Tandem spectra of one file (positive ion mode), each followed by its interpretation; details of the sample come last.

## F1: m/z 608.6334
88.1129	1
245.2262	1
263.2370	2	C18H31O+
268.2993	28	C18H38N+
281.2421	1
286.3107	4	C18H40NO+
324.3262	1
340.3573	10	C22H46NO+
367.1889	1
573.5542	3
590.4625	1
590.6234	29	C40H80NO+ (H2O lost)
591.3609	2
591.5327	1
591.5739	7
591.6023	2	C40H79O2+ (NH3 lost)
591.6246	1
608.6333	100	precursor
Call: Composition C40H82NO2+; not identified further. Likely class: Fatty Acyls. Retention time: 540 s.

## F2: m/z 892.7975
263.2357	2
313.2729	2
339.2906	1
575.5033	62	C37H67O4+
577.5191	56	C37H69O4+
579.5312	2
593.5156	1
595.5248	1
601.5193	69
603.5353	4	C39H71O4+
619.5299	3	C39H71O5+
793.6329	40
839.7474	4	C55H99O5+ (2 H2O + NH3 lost)
845.6719	4
857.7593	74	C55H101O6+ (H2O + NH3 lost)
875.7712	21	C55H103O7+ (NH3 lost)
889.9283	1
892.7969	100	precursor
Call: C55H106NO7+; most likely C55H102O7 as [M+NH4]+. No structure assigned. Likely class: Glycerolipids. Retention time: 568 s.

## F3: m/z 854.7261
221.1882	1
337.2735	3
557.4553	13	C36H61O4+
559.4692	1
599.5006	17	C39H67O4+
601.5126	1
780.5598	3
781.6370	1
795.5686	1
795.6454	100	C51H87O6+ (C3H9N lost)
837.6971	5	C54H93O6+ (NH3 lost)
854.7227	77	precursor
Call: C54H96NO6+; most likely C54H92O6 as [M+NH4]+. No structure assigned. Retention time: 583 s.

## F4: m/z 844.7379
184.0717	4
263.2353	2
517.4256	5	C33H57O4+
519.4404	54	C33H59O4+
521.4572	4	C33H61O4+
545.4556	5	C35H61O4+
546.4610	7
547.4636	8
573.4808	2
575.5025	3
599.5038	30	C39H67O4+
600.5056	3
601.5164	9	C39H69O4+
786.5982	6
799.6828	13	C51H91O6+ (C2H7N lost)
816.7075	84	C51H94NO6+ (C2H4 lost)
827.6982	4
844.7336	100	precursor
Call: Composition C53H98NO6+; not identified further. Retention time: 585 s.

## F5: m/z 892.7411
261.2212	1	C18H29O+
337.2729	2	C21H37O3+
571.4713	6	C37H63O4+
573.4844	2	C37H65O4+
577.5151	2	C37H69O4+
593.5125	2	C37H69O5+
595.4697	9	C39H63O4+
597.4857	16	C39H65O4+
599.5021	2	C39H67O4+
619.5280	2	C39H71O5+
621.4886	1	C41H65O4+
623.5018	2	C41H67O4+
816.7083	1	C51H94NO6+ (C6H4 lost)
844.7328	10
845.6702	2
857.7053	2	C57H93O5+ (H2O + NH3 lost)
875.7136	10	C57H95O6+ (NH3 lost)
892.7386	100	precursor
Call: Composition C57H98NO6+; not identified further. Retention time: 585 s.

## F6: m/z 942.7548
203.1788	1	C15H23+
311.2574	1	C19H35O3+
337.2733	1	C21H37O3+
571.4712	7	C37H63O4+
573.4860	3	C37H65O4+
595.4691	1	C39H63O4+
597.4871	7	C39H65O4+
599.5011	4	C39H67O4+
621.4880	12	C41H65O4+
623.5039	3	C41H67O4+
645.4877	1	C43H65O4+
647.5027	2	C43H67O4+
671.5016	1	C45H67O4+
851.7135	3	C55H95O6+ (C6H5N lost)
868.7391	10
925.7299	4	C61H97O6+ (NH3 lost)
939.7354	1
942.7552	100	precursor
Call: Composition C61H100NO6+; not identified further. Likely class: Glycerolipids. Retention time: 591 s.

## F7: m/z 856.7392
263.2376	2
337.2743	3	C21H37O3+
545.4567	4	C35H61O4+
547.4720	43	C35H63O4+
557.4544	2
559.4701	19	C36H63O4+
561.4890	5	C36H65O4+
573.4872	55	C37H65O4+
575.5050	2
597.4869	3	C39H65O4+
599.5024	31	C39H67O4+
601.5198	6	C39H69O4+
809.6945	1
821.6990	1
827.7078	6	C53H95O6+ (CH3N lost)
839.7087	7	C54H95O6+ (NH3 lost)
844.7357	40
856.7385	100	precursor
Call: Composition C54H98NO6+; not identified further. Likely class: Glycerolipids. Retention time: 597 s.

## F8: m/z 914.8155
88.1126	4
245.2261	1
263.2370	3
337.2726	2
525.4647	2
543.4743	1
597.4869	3
597.5895	1
599.5020	100	C39H67O4+
600.5084	1
601.5176	4	C39H69O4+
603.5349	8	C39H71O4+
861.7289	2
879.7394	17
896.7667	4
897.7524	2
914.8033	35
Call: C58H108NO6+; most likely C58H104O6 as [M+NH4]+. No structure assigned. Likely class: Glycerolipids. Retention time: 603 s.

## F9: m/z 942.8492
88.1129	24
203.1790	1
269.2274	1
287.2361	1
337.2738	2	C21H37O3+
339.2892	2	C21H39O3+
575.5017	3	C37H67O4+
599.5045	1	C39H67O4+
601.5185	28	C39H69O4+
603.5353	1
623.5020	9
625.5192	8
649.5180	1
651.5333	1
905.7542	3
922.7841	3
939.8167	1
942.8475	100	precursor
Call: Composition C60H112NO6+; not identified further. Retention time: 615 s.

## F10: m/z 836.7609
147.1166	6	C11H15+
161.1312	6	C12H17+
175.1472	3
215.1790	3
243.2095	6	C18H27+
247.2418	3
257.2248	3
259.2410	4	C19H31+
273.2567	3
287.2721	4	C21H35+
369.3509	100	C27H45+
537.4875	22	C34H65O4+
549.4836	3
551.5024	7	C35H67O4+
563.5023	36	C36H67O4+
565.5154	5	C36H69O4+
577.5181	22	C37H69O4+
836.7692	92	precursor
Call: C52H102NO6+; most likely C52H98O6 as [M+NH4]+. No structure assigned. Likely class: Glycerolipids. Retention time: 633 s.

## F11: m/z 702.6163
135.1162	4
147.1168	7	C11H15+
149.1315	3
161.1311	9	C12H17+
175.1474	5	C13H19+
189.1631	4
203.1797	3
215.1779	4
233.2245	3
243.2099	5	C18H27+
247.2398	3
257.2256	6	C19H29+
259.2419	5	C19H31+
273.2578	3
287.2730	4	C21H35+
369.3512	100	C27H45+
381.3511	78	C28H45+
702.6143	24	precursor
Call: [M+NH4]+ of CE 21:5, C48H76O2 (rule-based lipid annotation). Retention time: 635 s.

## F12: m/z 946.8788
88.1132	20
576.5051	1
577.5098	2
578.5186	5
579.5233	8
580.5274	6	C36H70NO4+
582.5417	1
603.5325	1
604.5383	3
605.5389	5
606.5433	4	C38H72NO4+
643.9330	1
879.8104	19	C59H107O4+ (CH9NO2 lost)
946.8775	100	precursor
Call: Composition C60H116NO6+; not identified further. Likely class: Glycerolipids. Retention time: 642 s.

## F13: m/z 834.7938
147.1168	1
161.1334	1
184.0732	1
243.2117	2
369.3531	37	C27H45+
535.5078	2
537.5241	100	C35H69O3+
547.4712	2
561.5234	82	C37H69O3+
563.5377	3
565.5543	2
575.5037	22
577.5178	2
589.5559	4
692.6313	3
774.5739	2
817.7639	10	C53H101O5+ (NH3 lost)
834.7914	75	precursor
Call: C53H104NO5+; most likely C53H100O5 as [M+NH4]+. No structure assigned. Retention time: 652 s.

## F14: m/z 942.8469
265.2533	1
575.5018	7	C37H67O4+
577.5176	11	C37H69O4+
599.5002	12	C39H67O4+
603.5323	25	C39H71O4+
605.5482	38	C39H73O4+
607.5646	9	C39H75O4+
619.5626	2	C40H75O4+
627.5293	1
629.5483	1
631.5636	19	C41H75O4+
633.5787	1
643.5649	3	C42H75O4+
645.5779	20	C42H77O4+
647.5929	1
904.8263	4	C57H110NO6+ (C3H2 lost)
925.8171	7	C60H109O6+ (NH3 lost)
942.8429	100	precursor
Call: [M+NH4]+ of TG 57:4, C60H108O6 (rule-based lipid annotation). Retention time: 655 s.

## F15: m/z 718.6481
135.1161	2
147.1159	3
149.1320	1
161.1320	3
175.1478	2
189.1626	1
215.1799	2
243.2099	2
257.2279	2
287.2727	1
369.3516	67	C27H45+
397.3838	100	C29H49+
478.3889	3
492.4011	4
701.6192	2
718.6481	49	precursor
Call: Lipid: CE 22:4 (C49H80O2, [M+NH4]+). Retention time: 656 s.

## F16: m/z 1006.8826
313.2514	1	C22H33O+
623.5011	1	C41H67O4+
631.5612	3	C41H75O4+
633.5738	1
651.5319	3	C43H71O4+
659.5968	15	C43H79O4+
677.5508	1	C45H73O4+
679.5645	2	C45H75O4+
685.6136	3	C45H81O4+
707.5953	3	C47H79O4+
709.6108	1	C47H81O4+
935.8013	4	C61H107O6+ (C4H9N lost)
945.8601	1	C64H113O4+ (CH3NO2 lost)
971.8772	5
989.8486	5	C65H113O6+ (NH3 lost)
1000.8423	1
1000.9230	11
1006.8790	100	precursor
Call: Level 3: TG 62:7 | C65H112O6 | [M+NH4]+. Retention time: 657 s.

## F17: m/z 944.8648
561.5250	1	C37H69O3+
563.5408	2	C37H71O3+
565.5554	21	C37H73O3+
573.4886	1	C37H65O4+
575.5038	6	C37H67O4+
589.5566	13	C39H73O3+
601.5182	16	C39H69O4+
603.5344	2	C39H71O4+
617.5516	1	C40H73O4+
629.5516	1	C41H73O4+
631.5662	1	C41H75O4+
645.5805	16	C42H77O4+
647.5959	17	C42H79O4+
671.5969	2	C44H79O4+
845.8009	1	C55H105O5+ (C5H9NO lost)
862.8229	10	C55H108NO5+ (C5H6O lost)
927.8390	3	C60H111O6+ (NH3 lost)
944.8649	100	precursor
Call: Composition C60H114NO6+; not identified further. Likely class: Glycerolipids. Retention time: 664 s.

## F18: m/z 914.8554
591.5696	2
599.5012	13
601.5172	1
615.5692	5	C41H75O3+
617.5855	100	C41H77O3+
619.6001	5	C41H79O3+
641.5854	2
893.7914	9
897.8251	28	C59H109O5+ (NH3 lost)
914.8510	80	precursor
Call: C59H112NO5+; most likely C59H108O5 as [M+NH4]+. No structure assigned. Likely class: Glycerolipids. Retention time: 668 s.

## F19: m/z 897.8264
577.5201	2
591.5688	2
593.5856	11	C39H77O3+
605.5479	1
619.6028	11
621.6224	1	C41H81O3+
875.8416	2
892.8130	2
892.8672	7
894.9566	1
897.8255	100	precursor
Call: Tentative composition C57H110NaO5+. Retention time: 692 s.

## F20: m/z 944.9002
369.3511	1
575.5014	3
589.5547	1
601.5185	9
603.5341	4	C39H71O4+
617.5859	8	C41H77O3+
619.5985	2
621.6156	1
629.5494	3
643.6019	8	C43H79O3+
645.6168	43	C43H81O3+
647.6321	90	C43H83O3+
671.6327	18	C45H83O3+
673.6479	2
923.8400	37
927.8718	19	C61H115O5+ (NH3 lost)
944.8984	100	precursor
Call: Tentative composition C61H118NO5+. Retention time: 695 s.

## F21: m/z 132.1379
58.0672	13
62.9304	2
72.0826	4
73.0434	2
74.0600	1
86.0601	1
86.0967	70	C5H12N+ (C2H6O lost)
87.0512	1
90.0918	4	C4H12NO+ (C3H6 lost)
90.1210	2
100.1094	2
114.1282	4	C7H16N+ (H2O lost)
115.0854	1
115.1342	4
121.9653	2
132.1373	100	precursor
Call: C7H18NO+; most likely C7H17NO as [M+H]+. No structure assigned. Retention time: 703 s.

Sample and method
Organism or sample type: Mus musculus
Preparation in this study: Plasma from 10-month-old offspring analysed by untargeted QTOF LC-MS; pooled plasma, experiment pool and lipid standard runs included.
Material: plasma
Treatment: maternal Mediterranean diet plus BPA
Time: 10 months
Data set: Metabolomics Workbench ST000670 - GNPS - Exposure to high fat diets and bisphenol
